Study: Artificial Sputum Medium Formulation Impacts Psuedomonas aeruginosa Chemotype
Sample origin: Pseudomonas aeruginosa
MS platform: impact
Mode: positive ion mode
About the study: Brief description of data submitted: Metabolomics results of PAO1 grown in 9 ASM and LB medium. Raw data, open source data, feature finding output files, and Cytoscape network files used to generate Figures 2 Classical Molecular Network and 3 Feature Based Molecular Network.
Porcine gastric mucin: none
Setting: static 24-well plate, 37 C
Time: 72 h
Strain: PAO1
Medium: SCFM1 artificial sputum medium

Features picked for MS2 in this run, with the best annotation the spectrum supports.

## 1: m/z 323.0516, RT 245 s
moderate (5-25%): 100.0199 128.9805 172.0406 191.0405 220.0623 222.0022 [C10H8NOS2+]
intense (25-100%): 146.0271 [C5H8NO2S+] 178.0312 [C9H8NOS+] 190.0315 [C10H8NOS+] 219.0584 [C11H11N2OS+]
What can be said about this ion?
Likely formula C14H14N2O3S2 ([M+H]+, ion C14H15N2O3S2+). Class: Carboxylic acids and derivatives. Confidence 0.95.
Chance of each structure for C14H14N2O3S2 [M+H]+: CN1C(C(=O)O)CSC1c1csc(-c2ccccc2O)n1: 0.48 | something else: 0.52

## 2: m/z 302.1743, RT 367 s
moderate (5-25%): 91.0579 144.0451 163.0598 188.0697 [C11H10NO2+] 204.0651 [C11H10NO3+] 256.1317 [C16H18NO2+]
intense (25-100%): 145.0510 [C9H7NO+•] 162.0537 [C9H8NO2+] 200.0694 [C12H10NO2+] 302.1738 [C18H24NO3+ (precursor)]
Identity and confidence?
The ion is C18H24NO3+. Confidence 0.96.

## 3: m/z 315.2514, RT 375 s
intense (25-100%): 81.0696 [C6H9+] 93.0689 [C7H9+] 95.0846 [C7H11+] 107.0852 [C8H11+] 109.1003 [C8H13+] 135.1165 [C10H15+] 149.1321 [C11H17+] 261.2207 [C18H29O+] 268.0959 279.2299 [C18H31O2+]
Identity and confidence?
Likely formula C18H34O4 ([M+H]+, ion C18H35O4+). Confidence 0.72.

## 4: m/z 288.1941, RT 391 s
faint (0-5%): 146.0587 [C9H8NO+] 162.0553 172.0746 [C11H10NO+] 176.0659 186.0895 [C12H12NO+] 189.0764
moderate (5-25%): 159.0671 [C10H9NO+•] 175.0615 [C10H9NO2+•] 188.0694 [C11H10NO2+]
intense (25-100%): 288.1937 [C18H26NO2+ (precursor)]
Identity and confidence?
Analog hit: 1-Methyl-2-nonylquinolin-4(1H)-one | CCCCCCCCCc1cc(=O)c2ccccc2n1C | [M+H]+ | delta +1.9793 | +O -CH2. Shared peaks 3, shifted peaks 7. Formula C18H25NO2, [M+H]+. The link is tentative.
